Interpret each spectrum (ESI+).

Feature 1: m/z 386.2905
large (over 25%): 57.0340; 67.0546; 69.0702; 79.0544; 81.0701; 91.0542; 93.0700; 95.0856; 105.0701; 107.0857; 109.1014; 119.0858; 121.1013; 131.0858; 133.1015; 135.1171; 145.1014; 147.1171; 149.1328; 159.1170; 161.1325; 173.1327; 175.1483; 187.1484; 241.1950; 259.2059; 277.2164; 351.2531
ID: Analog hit: MG 18:3 | [M+NH4]+ | delta +15.9949 | +O. So [M+NH4]+ of C21H36O5. Reads as an extra oxygen (hydroxylated or oxidized form). Treat the relationship as a lead only. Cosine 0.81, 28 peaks. Retention 5.1 min.
Peak assignments: 277.2164: C18H29O2+ | 259.2059: C18H27O+ | 175.1483: C13H19+ | 173.1327: C13H17+ | 161.1325: C12H17+ | 159.1170: C12H15+ | 149.1328: C11H17+ | 147.1171: C11H15+ | 145.1014: C11H13+ | 135.1171: C10H15+ | 133.1015: C10H13+ | 131.0858: C10H11+ | 121.1013: C9H13+ | 119.0858: C9H11+ | 109.1014: C8H13+ | 107.0857: C8H11+ | 105.0701: C8H9+ | 95.0856: C7H11+ | 93.0700: C7H9+ | 91.0542: C7H7+ | 81.0701: C6H9+ | 79.0544: C6H7+

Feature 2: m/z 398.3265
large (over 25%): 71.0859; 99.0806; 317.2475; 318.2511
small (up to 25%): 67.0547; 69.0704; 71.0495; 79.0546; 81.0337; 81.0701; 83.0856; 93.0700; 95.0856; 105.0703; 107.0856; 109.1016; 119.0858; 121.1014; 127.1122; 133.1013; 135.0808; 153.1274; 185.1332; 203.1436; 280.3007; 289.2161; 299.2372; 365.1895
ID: Composition C23H44NO4+; not identified further. Estimated probability 0.93. Retention 5.1 min.
Peak assignments: 317.2475: C21H33O2+ | 299.2372: C21H31O+ | 280.3007: C19H38N+ | 203.1436: C14H19O+ | 185.1332: C14H17+ | 153.1274: C10H17O+ | 135.0808: C9H11O+ | 133.1013: C10H13+ | 127.1122: C8H15O+ | 121.1014: C9H13+ | 119.0858: C9H11+ | 109.1016: C8H13+ | 107.0856: C8H11+ | 99.0806: C6H11O+ | 95.0856: C7H11+ | 93.0700: C7H9+ | 81.0701: C6H9+ | 81.0337: C5H5O+ | 79.0546: C6H7+ | 71.0859: C5H11+ | 69.0704: C5H9+ | 67.0547: C5H7+

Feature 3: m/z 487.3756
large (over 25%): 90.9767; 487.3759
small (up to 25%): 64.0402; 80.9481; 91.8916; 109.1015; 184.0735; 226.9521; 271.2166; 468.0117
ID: No annotation. Retention 5.3 min.

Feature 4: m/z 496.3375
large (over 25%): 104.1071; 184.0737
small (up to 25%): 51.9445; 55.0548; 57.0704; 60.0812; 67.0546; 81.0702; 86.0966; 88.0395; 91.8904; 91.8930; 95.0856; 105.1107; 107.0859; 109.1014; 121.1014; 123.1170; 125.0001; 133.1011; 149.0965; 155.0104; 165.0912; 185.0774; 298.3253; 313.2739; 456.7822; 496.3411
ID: Composition C24H51NO7P+; not identified further. Class: Glycerophospholipids. Estimated probability 1.00. Retention 5.3 min.
Peak assignments: 496.3411: C24H51NO7P+ precursor | 184.0737: C5H15NO4P+ | 165.0912: C10H13O2+ | 125.0001: C2H6O4P+ | 104.1071: C5H14NO+ | 86.0966: C5H12N+ | 60.0812: C3H10N+

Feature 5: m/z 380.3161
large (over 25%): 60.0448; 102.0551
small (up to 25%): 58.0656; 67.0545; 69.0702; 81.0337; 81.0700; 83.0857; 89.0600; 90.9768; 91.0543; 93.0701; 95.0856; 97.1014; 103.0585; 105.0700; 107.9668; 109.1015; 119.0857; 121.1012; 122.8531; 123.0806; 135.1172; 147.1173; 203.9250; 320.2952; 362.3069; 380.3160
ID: Composition C23H42NO3+; not identified further. Estimated probability 0.96. Retention 5.4 min.
Peak assignments: 380.3160: C23H42NO3+ precursor | 102.0551: C4H8NO2+ | 95.0856: C7H11+ | 81.0700: C6H9+ | 69.0702: C5H9+ | 67.0545: C5H7+ | 60.0448: C2H6NO+ | 58.0656: C3H8N+

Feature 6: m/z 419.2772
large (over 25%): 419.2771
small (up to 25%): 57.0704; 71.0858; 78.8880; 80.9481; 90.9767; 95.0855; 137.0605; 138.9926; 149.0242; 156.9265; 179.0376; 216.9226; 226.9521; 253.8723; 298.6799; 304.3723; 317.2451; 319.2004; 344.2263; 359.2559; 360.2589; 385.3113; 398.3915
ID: Likely formula C23H40O5 ([M+Na]+, ion C23H40NaO5+). Estimated probability 0.93. Retention 5.5 min.
Peak assignments: 419.2771: C23H40NaO5+ precursor | 359.2559: C21H36NaO3+ | 317.2451: C19H34NaO2+ | 149.0242: C8H5O3+ | 137.0605: C8H9O2+ | 95.0855: C7H11+ | 71.0858: C5H11+ | 57.0704: C4H9+
Structure candidates for C23H40O5 [M+Na]+, most likely first: CCCCCC=CCC=CCCCCCCCC(=O)C(O)C(O)COC(C)=O 4% | C=CCCCCCCCC(OC(C)=O)C1CC(OC(C)=O)C(CCCCC)O1 3% | CC(=O)OCC(O)CC(=O)CCCCCCCC=CCC=CCCCCCO (in silico) 3% | other 90%

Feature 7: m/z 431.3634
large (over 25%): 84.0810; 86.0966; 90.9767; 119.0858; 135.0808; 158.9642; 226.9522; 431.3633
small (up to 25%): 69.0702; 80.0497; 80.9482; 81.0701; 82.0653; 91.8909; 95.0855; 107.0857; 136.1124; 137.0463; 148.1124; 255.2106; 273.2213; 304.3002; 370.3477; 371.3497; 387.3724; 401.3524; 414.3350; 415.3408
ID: Composition C27H47N2O2+; not identified further. Estimated probability 0.92. Retention 5.6 min.
Peak assignments: 431.3633: C27H47N2O2+ precursor | 401.3524: C26H45N2O+ | 370.3477: C26H44N+ | 304.3002: C21H38N+ | 273.2213: C19H29O+ | 255.2106: C19H27+ | 148.1124: C10H14N+ | 136.1124: C9H14N+ | 135.0808: C9H11O+ | 119.0858: C9H11+ | 107.0857: C8H11+ | 95.0855: C7H11+ | 86.0966: C5H12N+ | 84.0810: C5H10N+ | 82.0653: C5H8N+ | 81.0701: C6H9+ | 80.0497: C5H6N+ | 69.0702: C5H9+

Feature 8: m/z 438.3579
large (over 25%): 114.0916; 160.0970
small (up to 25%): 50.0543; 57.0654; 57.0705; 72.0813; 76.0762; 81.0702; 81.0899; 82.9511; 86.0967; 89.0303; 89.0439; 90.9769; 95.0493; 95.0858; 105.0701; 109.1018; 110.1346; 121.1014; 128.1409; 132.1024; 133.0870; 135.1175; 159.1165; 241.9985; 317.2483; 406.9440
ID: Likely formula C26H47NO4 ([M+H]+, ion C26H48NO4+). Class: Carboxylic acids and derivatives. Estimated probability 0.81. Retention 5.6 min.
Peak assignments: 160.0970: C7H14NO3+ | 135.1175: C10H15+ | 132.1024: C6H14NO2+ | 114.0916: C6H12NO+ | 95.0858: C7H11+ | 86.0967: C5H12N+ | 81.0702: C6H9+ | 72.0813: C4H10N+

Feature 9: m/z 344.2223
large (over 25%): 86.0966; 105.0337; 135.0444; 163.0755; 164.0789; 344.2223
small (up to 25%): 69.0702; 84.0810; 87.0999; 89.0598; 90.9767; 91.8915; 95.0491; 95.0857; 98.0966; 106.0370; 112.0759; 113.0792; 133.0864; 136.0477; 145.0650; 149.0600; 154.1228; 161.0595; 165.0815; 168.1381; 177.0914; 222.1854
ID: Tentative: Piperolein B (C21H29NO3, [M+H]+), O=C(CCCCCCC=Cc1ccc2c(c1)OCO2)N1CCCCC1, or a close isomer. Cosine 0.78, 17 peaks. Retention 5.7 min.
Peak assignments: 344.2223: C21H30NO3+ precursor | 222.1854: C14H24NO+ | 177.0914: C11H13O2+ | 168.1381: C10H18NO+ | 163.0755: C10H11O2+ | 161.0595: C10H9O2+ | 154.1228: C9H16NO+ | 149.0600: C9H9O2+ | 145.0650: C10H9O+ | 135.0444: C8H7O2+ | 112.0759: C6H10NO+ | 98.0966: C6H12N+ | 95.0857: C7H11+ | 86.0966: C5H12N+ | 84.0810: C5H10N+ | 69.0702: C5H9+

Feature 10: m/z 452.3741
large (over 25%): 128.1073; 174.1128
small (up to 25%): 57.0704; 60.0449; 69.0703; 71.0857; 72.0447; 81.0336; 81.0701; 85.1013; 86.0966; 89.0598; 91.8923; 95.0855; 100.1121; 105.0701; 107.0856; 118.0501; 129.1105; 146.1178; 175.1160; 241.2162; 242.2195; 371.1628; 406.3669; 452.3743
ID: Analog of FA 19:1 amide of leucine; mass difference +42.0106, +C2H2O. Likely C27H49NO4, observed as [M+H]+. The link is tentative. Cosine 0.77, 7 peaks. Retention 5.7 min.
Peak assignments: 452.3743: C27H50NO4+ precursor | 174.1128: C8H16NO3+ | 128.1073: C7H14NO+ | 107.0856: C8H11+ | 95.0855: C7H11+ | 86.0966: C5H12N+ | 81.0701: C6H9+

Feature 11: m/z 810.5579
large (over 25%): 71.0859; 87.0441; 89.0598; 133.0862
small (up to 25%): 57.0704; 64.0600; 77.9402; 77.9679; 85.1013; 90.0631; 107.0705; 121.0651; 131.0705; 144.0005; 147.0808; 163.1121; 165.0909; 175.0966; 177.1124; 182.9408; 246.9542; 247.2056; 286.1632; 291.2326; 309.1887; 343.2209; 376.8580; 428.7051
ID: Likely formula C41H76O14 ([M+NH4]+, ion C41H80NO14+). Class: Phenol ethers. Estimated probability 0.95. Retention 5.7 min.
Peak assignments: 291.2326: C19H31O2+ | 247.2056: C17H27O+ | 177.1124: C8H17O4+ | 175.0966: C8H15O4+ | 165.0909: C10H13O2+ | 163.1121: C11H15O+ | 147.0808: C10H11O+ | 133.0862: C6H13O3+ | 131.0705: C6H11O3+ | 121.0651: C8H9O+ | 107.0705: C4H11O3+ | 89.0598: C4H9O2+ | 87.0441: C4H7O2+ | 85.1013: C6H13+ | 71.0859: C5H11+ | 57.0704: C4H9+
Structure candidates for C41H76O14 [M+NH4]+, most likely first: CCCCCCCCCc1ccc(OCCOCCOCCOCCOCCOCCOCCOCCOCCOCCOCCOCCOCCO)cc1 44% | CCCCCC(C)(CC)c1ccc(OCCOCCOCCOCCOCCOCCOCCOCCOCCOCCOCCOCCOCCO)cc1 4% | CCCCCCC(C)(C)c1ccc(OCCOCCOCCOCCOCCOCCOCCOCCOCCOCCOCCOCCOCCO)cc1 4% | CCC(C)CCC(CC)c1ccc(OCCOCCOCCOCCOCCOCCOCCOCCOCCOCCOCCOCCOCCO)cc1 3% | other 45%

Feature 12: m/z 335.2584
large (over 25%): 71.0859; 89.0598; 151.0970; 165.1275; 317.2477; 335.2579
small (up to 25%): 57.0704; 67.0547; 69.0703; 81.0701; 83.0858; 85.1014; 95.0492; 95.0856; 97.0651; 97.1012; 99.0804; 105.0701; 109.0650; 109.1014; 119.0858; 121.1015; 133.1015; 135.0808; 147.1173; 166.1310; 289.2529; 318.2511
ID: Composition C21H35O3+; not identified further. Estimated probability 0.99. Retention 5.8 min.
Peak assignments: 335.2579: C21H35O3+ precursor | 317.2477: C21H33O2+ | 289.2529: C20H33O+ | 165.1275: C11H17O+ | 147.1173: C11H15+ | 135.0808: C9H11O+ | 133.1015: C10H13+ | 121.1015: C9H13+ | 119.0858: C9H11+ | 109.1014: C8H13+ | 109.0650: C7H9O+ | 105.0701: C8H9+ | 99.0804: C6H11O+ | 97.1012: C7H13+ | 97.0651: C6H9O+ | 95.0856: C7H11+ | 95.0492: C6H7O+ | 85.1014: C6H13+ | 83.0858: C6H11+ | 81.0701: C6H9+ | 71.0859: C5H11+ | 69.0703: C5H9+ | 67.0547: C5H7+ | 57.0704: C4H9+

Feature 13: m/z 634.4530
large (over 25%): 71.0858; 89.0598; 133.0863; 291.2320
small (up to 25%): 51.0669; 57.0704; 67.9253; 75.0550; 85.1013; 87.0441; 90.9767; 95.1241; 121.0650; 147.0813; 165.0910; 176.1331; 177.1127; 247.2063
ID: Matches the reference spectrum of Nonoxynol-9. Formula C33H60O10, ion [M+NH4]+, structure CCCCCCCCCc1ccc(OCCOCCOCCOCCOCCOCCOCCOCCOCCO)cc1. Belongs to Benzenoids > Phenol ethers. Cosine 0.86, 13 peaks. Retention 5.8 min.
Peak assignments: 291.2320: C19H31O2+ from *CCOCCOc1ccc(CCCCCCCCC)cc1 | 247.2063: C17H27O+ from *CCOc1ccc(CCCCCCCCC)cc1 | 177.1127: C8H17O4+ from *CCOCCOCCOCCO | 165.0910: C10H13O2+ | 147.0813: C10H11O+ | 133.0863: C6H13O3+ from *CCOCCOCCO | 121.0650: C8H9O+ | 89.0598: C4H9O2+ from *CCOCCO | 87.0441: C4H7O2+ | 85.1013: C6H13+ from *CCCCCC | 71.0858: C5H11+ from *CCCCC | 57.0704: C4H9+ from *CCCC

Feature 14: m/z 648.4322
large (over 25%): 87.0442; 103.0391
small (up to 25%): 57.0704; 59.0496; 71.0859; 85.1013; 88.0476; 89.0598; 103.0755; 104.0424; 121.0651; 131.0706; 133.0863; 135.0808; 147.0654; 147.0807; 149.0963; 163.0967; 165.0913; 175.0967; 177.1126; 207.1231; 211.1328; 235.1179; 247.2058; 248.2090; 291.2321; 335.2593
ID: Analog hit: Nonoxynol-9 | CCCCCCCCCc1ccc(OCCOCCOCCOCCOCCOCCOCCOCCOCCO)cc1 | [M+NH4]+ | delta +13.9793 | +O -H2. So [M+NH4]+ of C33H58O11. The scaffold is a hypothesis. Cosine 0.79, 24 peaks. Retention 5.9 min.
Peak assignments: 335.2593: C21H35O3+ | 291.2321: C19H31O2+ | 247.2058: C17H27O+ | 235.1179: C10H19O6+ | 211.1328: C12H19O3+ | 177.1126: C8H17O4+ | 175.0967: C8H15O4+ | 165.0913: C10H13O2+ | 149.0963: C10H13O+ | 147.0807: C10H11O+ | 147.0654: C6H11O4+ | 135.0808: C9H11O+ | 133.0863: C6H13O3+ | 131.0706: C6H11O3+ | 121.0651: C8H9O+ | 103.0391: C4H7O3+ | 89.0598: C4H9O2+ | 87.0442: C4H7O2+ | 85.1013: C6H13+ | 71.0859: C5H11+ | 57.0704: C4H9+

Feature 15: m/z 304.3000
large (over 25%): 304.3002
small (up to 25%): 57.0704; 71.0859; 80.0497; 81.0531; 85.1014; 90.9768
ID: [M]+ of C21H38N: Cetylpyridinium, CCCCCCCCCCCCCCCC[n+]1ccccc1, or an isomer much like it. Class: Pyridines and derivatives. Estimated probability 0.98. Retention 5.9 min.
Peak assignments: 304.3002: C21H38N+ precursor | 80.0497: C5H6N+ | 71.0859: C5H11+ | 57.0704: C4H9+
Structure candidates for C21H38N [M]+, most likely first: Cetylpyridinium, CCCCCCCCCCCCCCCC[n+]1ccccc1 98% | other 2%

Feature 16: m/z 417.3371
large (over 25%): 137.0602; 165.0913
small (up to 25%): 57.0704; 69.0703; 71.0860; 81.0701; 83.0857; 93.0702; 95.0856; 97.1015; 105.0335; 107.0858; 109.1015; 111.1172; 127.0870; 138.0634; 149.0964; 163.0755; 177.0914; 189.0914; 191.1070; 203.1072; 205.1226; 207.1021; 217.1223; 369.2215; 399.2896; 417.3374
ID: Composition C27H45O3+; not identified further. Estimated probability 0.99. Retention 5.9 min.
Peak assignments: 417.3374: C27H45O3+ precursor | 217.1223: C14H17O2+ | 207.1021: C12H15O3+ | 205.1226: C13H17O2+ | 203.1072: C13H15O2+ | 191.1070: C12H15O2+ | 189.0914: C12H13O2+ | 177.0914: C11H13O2+ | 165.0913: C10H13O2+ | 163.0755: C10H11O2+ | 149.0964: C10H13O+ | 137.0602: C8H9O2+ | 109.1015: C8H13+ | 105.0335: C7H5O+ | 97.1015: C7H13+ | 95.0856: C7H11+ | 83.0857: C6H11+ | 81.0701: C6H9+ | 71.0860: C5H11+ | 69.0703: C5H9+ | 57.0704: C4H9+

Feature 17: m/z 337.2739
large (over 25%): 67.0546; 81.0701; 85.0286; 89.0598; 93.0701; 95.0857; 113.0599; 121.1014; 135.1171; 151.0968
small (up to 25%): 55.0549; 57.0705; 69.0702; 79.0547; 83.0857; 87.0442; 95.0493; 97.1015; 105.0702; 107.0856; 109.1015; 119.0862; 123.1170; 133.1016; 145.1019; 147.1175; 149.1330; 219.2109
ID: Composition C21H37O3+; not identified further. Estimated probability 0.99. Retention 6.1 min.
Peak assignments: 219.2109: C16H27+ | 149.1330: C11H17+ | 147.1175: C11H15+ | 145.1019: C11H13+ | 135.1171: C10H15+ | 133.1016: C10H13+ | 123.1170: C9H15+ | 121.1014: C9H13+ | 119.0862: C9H11+ | 113.0599: C6H9O2+ | 109.1015: C8H13+ | 107.0856: C8H11+ | 105.0702: C8H9+ | 97.1015: C7H13+ | 95.0857: C7H11+ | 95.0493: C6H7O+ | 93.0701: C7H9+ | 87.0442: C4H7O2+ | 85.0286: C4H5O2+ | 83.0857: C6H11+ | 81.0701: C6H9+ | 79.0547: C6H7+ | 69.0702: C5H9+ | 67.0546: C5H7+ | 57.0705: C4H9+ | 55.0549: C4H7+
Structure candidates for C21H36O3 [M+H]+, most likely first: CCCCCC=CCC=CCCCCCC=CC(=O)CC(O)CO (in silico) 14% | CCCCCCCCC=CC=C(C)C1CCCC(CC(=O)OC)O1 3% | other 83%

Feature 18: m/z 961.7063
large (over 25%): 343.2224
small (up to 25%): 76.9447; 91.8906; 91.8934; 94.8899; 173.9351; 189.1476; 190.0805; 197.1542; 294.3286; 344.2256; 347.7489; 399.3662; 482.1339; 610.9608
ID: Unknown. Retention 6.1 min.

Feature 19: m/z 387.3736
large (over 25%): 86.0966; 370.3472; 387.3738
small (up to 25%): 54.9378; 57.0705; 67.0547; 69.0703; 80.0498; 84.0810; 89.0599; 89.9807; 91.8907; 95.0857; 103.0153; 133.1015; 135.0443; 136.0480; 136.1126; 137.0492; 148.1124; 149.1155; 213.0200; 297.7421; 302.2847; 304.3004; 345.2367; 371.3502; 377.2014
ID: Composition C26H47N2+; not identified further. Estimated probability 0.95. Retention 6.2 min.
Peak assignments: 387.3738: C26H47N2+ precursor | 370.3472: C26H44N+ | 304.3004: C21H38N+ | 302.2847: C21H36N+ | 148.1124: C10H14N+ | 136.1126: C9H14N+ | 95.0857: C7H11+ | 86.0966: C5H12N+ | 84.0810: C5H10N+ | 80.0498: C5H6N+ | 69.0703: C5H9+ | 67.0547: C5H7+

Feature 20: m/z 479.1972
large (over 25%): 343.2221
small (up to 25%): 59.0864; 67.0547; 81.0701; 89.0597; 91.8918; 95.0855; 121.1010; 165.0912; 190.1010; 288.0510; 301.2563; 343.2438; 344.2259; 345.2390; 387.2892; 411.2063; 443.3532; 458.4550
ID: Unassigned. Retention 6.2 min.

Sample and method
Species: Homo sapiens
MS platform: Q Exactive
Study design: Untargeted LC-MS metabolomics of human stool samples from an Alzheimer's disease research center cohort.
Material: stool
Project: U19 Stanford ADRC Samples
Tags: metabolomics, stool samples
